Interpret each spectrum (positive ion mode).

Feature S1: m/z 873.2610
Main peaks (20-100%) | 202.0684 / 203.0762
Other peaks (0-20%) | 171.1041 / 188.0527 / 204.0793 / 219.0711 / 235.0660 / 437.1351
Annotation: No annotation. RT = 2315 s

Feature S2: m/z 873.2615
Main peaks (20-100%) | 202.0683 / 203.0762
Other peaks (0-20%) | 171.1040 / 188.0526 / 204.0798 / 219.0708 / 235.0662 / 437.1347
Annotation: No confident match or formula. RT = 2318 s

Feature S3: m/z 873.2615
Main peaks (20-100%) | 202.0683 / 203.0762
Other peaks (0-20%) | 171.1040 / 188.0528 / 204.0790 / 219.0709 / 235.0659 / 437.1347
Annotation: No confident match or formula. RT = 2321 s

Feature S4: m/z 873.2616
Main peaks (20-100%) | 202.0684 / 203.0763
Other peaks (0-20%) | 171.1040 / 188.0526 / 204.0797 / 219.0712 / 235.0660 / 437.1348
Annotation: Unassigned. RT = 2325 s

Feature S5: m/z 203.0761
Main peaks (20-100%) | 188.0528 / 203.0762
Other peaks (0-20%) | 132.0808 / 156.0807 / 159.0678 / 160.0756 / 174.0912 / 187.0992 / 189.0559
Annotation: No annotation. RT = 2326 s

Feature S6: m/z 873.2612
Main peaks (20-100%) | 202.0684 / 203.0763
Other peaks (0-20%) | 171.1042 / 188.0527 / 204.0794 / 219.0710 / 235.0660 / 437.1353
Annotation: Unassigned. RT = 2328 s

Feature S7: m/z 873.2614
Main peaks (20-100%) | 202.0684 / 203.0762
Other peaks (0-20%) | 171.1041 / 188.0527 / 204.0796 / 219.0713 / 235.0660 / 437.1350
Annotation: Unknown. RT = 2329 s

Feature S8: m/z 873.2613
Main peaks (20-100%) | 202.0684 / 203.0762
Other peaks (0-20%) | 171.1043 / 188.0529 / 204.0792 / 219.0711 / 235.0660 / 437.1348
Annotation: Not annotated. RT = 2330 s

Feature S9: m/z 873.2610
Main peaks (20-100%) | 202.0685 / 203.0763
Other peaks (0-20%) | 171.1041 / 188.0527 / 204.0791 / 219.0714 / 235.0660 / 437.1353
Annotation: No annotation. RT = 2332 s

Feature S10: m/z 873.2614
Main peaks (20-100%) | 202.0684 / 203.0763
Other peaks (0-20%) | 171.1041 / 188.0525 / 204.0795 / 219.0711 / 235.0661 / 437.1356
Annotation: Unknown. RT = 2333 s

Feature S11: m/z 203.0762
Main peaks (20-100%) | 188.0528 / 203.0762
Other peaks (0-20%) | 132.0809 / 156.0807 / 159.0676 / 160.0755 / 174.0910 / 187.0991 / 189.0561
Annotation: No confident match or formula. RT = 2362 s

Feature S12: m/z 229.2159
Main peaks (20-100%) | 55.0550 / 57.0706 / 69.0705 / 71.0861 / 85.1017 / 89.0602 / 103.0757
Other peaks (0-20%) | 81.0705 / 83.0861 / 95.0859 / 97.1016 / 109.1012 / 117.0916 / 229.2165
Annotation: Level 3: C14H28O2 | [M+H]+ | Myristic acid or isomer | CCCCCCCCCCCCCC(=O)O Lipid shorthand: FA 14:0. The isomer FA 14:0 fits about as well. RT = 2362 s.
Fragment ions: 229.2165: precursor | 103.0757: C5H11O2+ | 97.1016: C7H13+ | 95.0859: C7H11+ | 85.1017: C6H13+ | 83.0861: C6H11+ | 81.0705: C6H9+ | 71.0861: C5H11+ | 69.0705: C5H9+ | 57.0706: C4H9+ | 55.0550: C4H7+

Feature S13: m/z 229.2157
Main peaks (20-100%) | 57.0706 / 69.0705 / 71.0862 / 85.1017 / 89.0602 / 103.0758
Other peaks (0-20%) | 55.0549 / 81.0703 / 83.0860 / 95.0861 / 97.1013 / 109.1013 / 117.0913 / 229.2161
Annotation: Formula C14H28O2, ion [M+H]+. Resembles Myristic acid (CCCCCCCCCCCCCC(=O)O) but not peak for peak; possibly an isomer. The isomer FA 14:0 fits about as well. RT = 2363 s.
Fragment ions: 229.2161: precursor | 103.0758: C5H11O2+ | 97.1013: C7H13+ | 95.0861: C7H11+ | 85.1017: C6H13+ | 83.0860: C6H11+ | 81.0703: C6H9+ | 71.0862: C5H11+ | 69.0705: C5H9+ | 57.0706: C4H9+ | 55.0549: C4H7+

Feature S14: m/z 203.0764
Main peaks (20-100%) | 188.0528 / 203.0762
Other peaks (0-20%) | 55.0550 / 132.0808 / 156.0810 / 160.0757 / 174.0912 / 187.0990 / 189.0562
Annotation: Unassigned. RT = 2364 s

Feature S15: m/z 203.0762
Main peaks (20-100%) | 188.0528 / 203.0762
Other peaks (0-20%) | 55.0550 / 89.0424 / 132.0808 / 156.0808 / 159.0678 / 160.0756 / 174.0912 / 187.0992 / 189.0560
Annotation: Unknown. RT = 2367 s

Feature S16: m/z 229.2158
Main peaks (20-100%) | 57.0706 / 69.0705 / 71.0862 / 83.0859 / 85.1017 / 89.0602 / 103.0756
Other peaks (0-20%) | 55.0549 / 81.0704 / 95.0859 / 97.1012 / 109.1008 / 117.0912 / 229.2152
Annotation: Formula C14H28O2, ion [M+H]+. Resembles Myristic acid (CCCCCCCCCCCCCC(=O)O) but not peak for peak; possibly an isomer. The spectrum does not separate it from FA 14:0. RT = 2368 s.
Fragment ions: 229.2152: precursor | 103.0756: C5H11O2+ | 97.1012: C7H13+ | 95.0859: C7H11+ | 85.1017: C6H13+ | 83.0859: C6H11+ | 81.0704: C6H9+ | 71.0862: C5H11+ | 69.0705: C5H9+ | 57.0706: C4H9+ | 55.0549: C4H7+

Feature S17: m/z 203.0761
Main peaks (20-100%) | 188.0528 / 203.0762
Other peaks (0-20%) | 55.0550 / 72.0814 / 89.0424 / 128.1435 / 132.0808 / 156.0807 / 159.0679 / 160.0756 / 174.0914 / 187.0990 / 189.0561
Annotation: Not annotated. RT = 2369 s

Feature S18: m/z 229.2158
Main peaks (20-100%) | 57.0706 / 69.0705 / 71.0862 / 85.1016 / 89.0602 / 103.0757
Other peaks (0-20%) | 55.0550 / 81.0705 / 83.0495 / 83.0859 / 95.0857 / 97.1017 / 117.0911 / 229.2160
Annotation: Tentative: Myristic acid (C14H28O2, [M+H]+), CCCCCCCCCCCCCC(=O)O, or a close isomer. In shorthand, FA 14:0. The isomer FA 14:0 fits about as well. RT = 2370 s.
Fragment ions: 229.2160: precursor | 103.0757: C5H11O2+ | 97.1017: C7H13+ | 95.0857: C7H11+ | 85.1016: C6H13+ | 83.0859: C6H11+ | 81.0705: C6H9+ | 71.0862: C5H11+ | 69.0705: C5H9+ | 57.0706: C4H9+ | 55.0550: C4H7+

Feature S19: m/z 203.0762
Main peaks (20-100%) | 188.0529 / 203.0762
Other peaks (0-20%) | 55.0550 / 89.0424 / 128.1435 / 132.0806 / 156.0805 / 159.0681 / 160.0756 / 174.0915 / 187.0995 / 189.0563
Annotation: Unassigned. RT = 2372 s

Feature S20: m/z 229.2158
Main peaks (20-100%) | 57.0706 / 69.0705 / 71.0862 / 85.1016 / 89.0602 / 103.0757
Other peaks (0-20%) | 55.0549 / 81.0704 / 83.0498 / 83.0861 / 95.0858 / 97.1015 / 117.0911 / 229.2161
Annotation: C14H28O2, [M+H]+: Myristic acid or an isomer (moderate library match). CCCCCCCCCCCCCC(=O)O Lipid shorthand: FA 14:0. Could also be FA 14:0. RT = 2373 s.
Fragment ions: 229.2161: precursor | 103.0757: C5H11O2+ | 97.1015: C7H13+ | 95.0858: C7H11+ | 85.1016: C6H13+ | 83.0861: C6H11+ | 81.0704: C6H9+ | 71.0862: C5H11+ | 69.0705: C5H9+ | 57.0706: C4H9+ | 55.0549: C4H7+

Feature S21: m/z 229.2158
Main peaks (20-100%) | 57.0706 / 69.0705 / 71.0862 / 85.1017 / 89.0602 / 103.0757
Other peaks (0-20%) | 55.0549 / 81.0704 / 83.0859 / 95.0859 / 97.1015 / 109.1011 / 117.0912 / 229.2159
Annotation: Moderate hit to Myristic acid, CCCCCCCCCCCCCC(=O)O; C14H28O2 as [M+H]+. The formula is firmer than the structure. The isomer FA 14:0 fits about as well. RT = 2374 s.
Fragment ions: 229.2159: precursor | 103.0757: C5H11O2+ | 97.1015: C7H13+ | 95.0859: C7H11+ | 85.1017: C6H13+ | 83.0859: C6H11+ | 81.0704: C6H9+ | 71.0862: C5H11+ | 69.0705: C5H9+ | 57.0706: C4H9+ | 55.0549: C4H7+

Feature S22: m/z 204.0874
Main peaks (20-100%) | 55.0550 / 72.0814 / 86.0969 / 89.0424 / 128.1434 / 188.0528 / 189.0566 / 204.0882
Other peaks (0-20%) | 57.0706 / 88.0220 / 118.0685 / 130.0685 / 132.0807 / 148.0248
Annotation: Ion formula C9H18NS2+; adduct and structure open. RT = 2378 s.
Fragment ions: 204.0882: precursor | 148.0248: C5H10NS2+ (loss of C4H8) | 130.0685: C6H12NS+ (loss of C3H6S) | 128.1434: C8H18N+ (loss of CS2) | 118.0685: C5H12NS+ (loss of C4H6S) | 89.0424: C4H9S+ | 88.0220: C3H6NS+ | 86.0969: C5H12N+ | 72.0814: C4H10N+ | 57.0706: C4H9+ | 55.0550: C4H7+

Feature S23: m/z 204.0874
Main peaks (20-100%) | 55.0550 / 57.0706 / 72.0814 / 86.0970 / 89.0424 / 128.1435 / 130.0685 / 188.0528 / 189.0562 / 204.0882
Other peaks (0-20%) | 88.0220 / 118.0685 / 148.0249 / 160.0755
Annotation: Ion formula C9H18NS2+; adduct and structure open. RT = 2379 s.
Fragment ions: 204.0882: precursor | 148.0249: C5H10NS2+ (loss of C4H8) | 130.0685: C6H12NS+ (loss of C3H6S) | 128.1435: C8H18N+ (loss of CS2) | 118.0685: C5H12NS+ (loss of C4H6S) | 89.0424: C4H9S+ | 88.0220: C3H6NS+ | 86.0970: C5H12N+ | 72.0814: C4H10N+ | 57.0706: C4H9+ | 55.0550: C4H7+

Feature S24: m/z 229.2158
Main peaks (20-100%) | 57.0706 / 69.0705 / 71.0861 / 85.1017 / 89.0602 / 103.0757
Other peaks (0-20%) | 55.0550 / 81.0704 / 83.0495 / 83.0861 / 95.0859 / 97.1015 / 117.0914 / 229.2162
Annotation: Formula C14H28O2, ion [M+H]+. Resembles Myristic acid (CCCCCCCCCCCCCC(=O)O) but not peak for peak; possibly an isomer. The spectrum does not separate it from FA 14:0. RT = 2380 s.
Fragment ions: 229.2162: precursor | 103.0757: C5H11O2+ | 97.1015: C7H13+ | 95.0859: C7H11+ | 85.1017: C6H13+ | 83.0861: C6H11+ | 81.0704: C6H9+ | 71.0861: C5H11+ | 69.0705: C5H9+ | 57.0706: C4H9+ | 55.0550: C4H7+

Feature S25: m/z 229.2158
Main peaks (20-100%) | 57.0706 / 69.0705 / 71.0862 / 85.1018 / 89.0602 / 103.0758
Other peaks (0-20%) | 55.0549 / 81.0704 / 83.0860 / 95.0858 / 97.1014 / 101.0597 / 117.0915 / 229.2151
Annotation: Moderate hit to Myristic acid, CCCCCCCCCCCCCC(=O)O; C14H28O2 as [M+H]+. The formula is firmer than the structure. Ambiguous: FA 14:0 fits too. RT = 2381 s.
Fragment ions: 229.2151: precursor | 103.0758: C5H11O2+ | 97.1014: C7H13+ | 95.0858: C7H11+ | 85.1018: C6H13+ | 83.0860: C6H11+ | 81.0704: C6H9+ | 71.0862: C5H11+ | 69.0705: C5H9+ | 57.0706: C4H9+ | 55.0549: C4H7+

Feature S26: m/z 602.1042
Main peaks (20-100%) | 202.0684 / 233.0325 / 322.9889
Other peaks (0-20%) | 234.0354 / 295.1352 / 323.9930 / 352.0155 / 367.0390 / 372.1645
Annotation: Unknown. RT = 2382 s

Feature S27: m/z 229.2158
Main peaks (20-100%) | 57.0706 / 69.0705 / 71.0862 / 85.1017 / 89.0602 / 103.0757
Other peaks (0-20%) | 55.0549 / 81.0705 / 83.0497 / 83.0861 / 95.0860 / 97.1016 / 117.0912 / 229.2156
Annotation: C14H28O2, [M+H]+: Myristic acid or an isomer (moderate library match). CCCCCCCCCCCCCC(=O)O In shorthand, FA 14:0. Ambiguous: FA 14:0 fits too. RT = 2383 s.
Fragment ions: 229.2156: precursor | 103.0757: C5H11O2+ | 97.1016: C7H13+ | 95.0860: C7H11+ | 85.1017: C6H13+ | 83.0861: C6H11+ | 81.0705: C6H9+ | 71.0862: C5H11+ | 69.0705: C5H9+ | 57.0706: C4H9+ | 55.0549: C4H7+

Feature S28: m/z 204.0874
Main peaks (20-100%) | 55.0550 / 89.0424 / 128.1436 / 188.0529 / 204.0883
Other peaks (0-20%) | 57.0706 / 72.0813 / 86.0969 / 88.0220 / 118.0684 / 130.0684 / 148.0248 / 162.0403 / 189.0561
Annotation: Ion formula C9H18NS2+; adduct and structure open. RT = 2384 s.
Fragment ions: 204.0883: precursor | 162.0403: C6H12NS2+ (loss of C3H6) | 148.0248: C5H10NS2+ (loss of C4H8) | 130.0684: C6H12NS+ (loss of C3H6S) | 128.1436: C8H18N+ (loss of CS2) | 118.0684: C5H12NS+ (loss of C4H6S) | 89.0424: C4H9S+ | 88.0220: C3H6NS+ | 86.0969: C5H12N+ | 72.0813: C4H10N+ | 57.0706: C4H9+ | 55.0550: C4H7+

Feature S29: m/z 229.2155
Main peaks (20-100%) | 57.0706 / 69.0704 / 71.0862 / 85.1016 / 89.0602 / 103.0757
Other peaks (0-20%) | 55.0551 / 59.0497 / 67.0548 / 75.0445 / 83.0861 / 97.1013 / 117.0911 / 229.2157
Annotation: Tentative: Myristic acid (C14H28O2, [M+H]+), CCCCCCCCCCCCCC(=O)O, or a close isomer. Alternative with the same formula: FA 14:0. RT = 2384 s.
Fragment ions: 229.2157: precursor | 103.0757: C5H11O2+ | 97.1013: C7H13+ | 85.1016: C6H13+ | 83.0861: C6H11+ | 71.0862: C5H11+ | 69.0704: C5H9+ | 59.0497: C3H7O+ | 57.0706: C4H9+ | 55.0551: C4H7+

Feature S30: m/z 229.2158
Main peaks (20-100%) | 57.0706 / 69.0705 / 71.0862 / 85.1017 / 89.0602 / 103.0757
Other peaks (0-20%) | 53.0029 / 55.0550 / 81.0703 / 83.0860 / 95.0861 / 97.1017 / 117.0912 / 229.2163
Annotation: [M+H]+ of C14H28O2. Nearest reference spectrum Myristic acid, CCCCCCCCCCCCCC(=O)O; the fit is partial, so an isomer is as likely. Alternative with the same formula: FA 14:0. RT = 2385 s.
Fragment ions: 229.2163: precursor | 103.0757: C5H11O2+ | 97.1017: C7H13+ | 95.0861: C7H11+ | 85.1017: C6H13+ | 83.0860: C6H11+ | 81.0703: C6H9+ | 71.0862: C5H11+ | 69.0705: C5H9+ | 57.0706: C4H9+ | 55.0550: C4H7+

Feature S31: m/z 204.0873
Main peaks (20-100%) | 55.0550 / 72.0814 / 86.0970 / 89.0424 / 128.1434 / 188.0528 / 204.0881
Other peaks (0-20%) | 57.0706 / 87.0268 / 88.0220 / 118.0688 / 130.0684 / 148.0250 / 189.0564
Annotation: Ion formula C9H18NS2+; adduct and structure open. RT = 2385 s.
Fragment ions: 204.0881: precursor | 148.0250: C5H10NS2+ (loss of C4H8) | 130.0684: C6H12NS+ (loss of C3H6S) | 128.1434: C8H18N+ (loss of CS2) | 118.0688: C5H12NS+ (loss of C4H6S) | 89.0424: C4H9S+ | 88.0220: C3H6NS+ | 87.0268: C4H7S+ | 86.0970: C5H12N+ | 72.0814: C4H10N+ | 57.0706: C4H9+ | 55.0550: C4H7+

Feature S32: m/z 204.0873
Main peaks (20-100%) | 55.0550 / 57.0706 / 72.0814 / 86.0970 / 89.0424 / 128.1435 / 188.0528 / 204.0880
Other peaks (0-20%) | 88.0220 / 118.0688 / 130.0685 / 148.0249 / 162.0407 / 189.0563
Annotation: Ion formula C9H18NS2+; adduct and structure open. RT = 2386 s.
Fragment ions: 204.0880: precursor | 162.0407: C6H12NS2+ (loss of C3H6) | 148.0249: C5H10NS2+ (loss of C4H8) | 130.0685: C6H12NS+ (loss of C3H6S) | 128.1435: C8H18N+ (loss of CS2) | 118.0688: C5H12NS+ (loss of C4H6S) | 89.0424: C4H9S+ | 88.0220: C3H6NS+ | 86.0970: C5H12N+ | 72.0814: C4H10N+ | 57.0706: C4H9+ | 55.0550: C4H7+

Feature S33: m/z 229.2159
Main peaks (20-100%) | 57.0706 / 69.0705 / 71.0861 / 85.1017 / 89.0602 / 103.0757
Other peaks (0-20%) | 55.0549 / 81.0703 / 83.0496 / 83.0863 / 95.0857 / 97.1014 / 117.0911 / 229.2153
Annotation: Tentative: Myristic acid (C14H28O2, [M+H]+), CCCCCCCCCCCCCC(=O)O, or a close isomer. Ambiguous: FA 14:0 fits too. RT = 2389 s.
Fragment ions: 229.2153: precursor | 103.0757: C5H11O2+ | 97.1014: C7H13+ | 95.0857: C7H11+ | 85.1017: C6H13+ | 83.0863: C6H11+ | 81.0703: C6H9+ | 71.0861: C5H11+ | 69.0705: C5H9+ | 57.0706: C4H9+ | 55.0549: C4H7+

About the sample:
Source given for the study: environmental samples
Method: carbonyl derivatization
Data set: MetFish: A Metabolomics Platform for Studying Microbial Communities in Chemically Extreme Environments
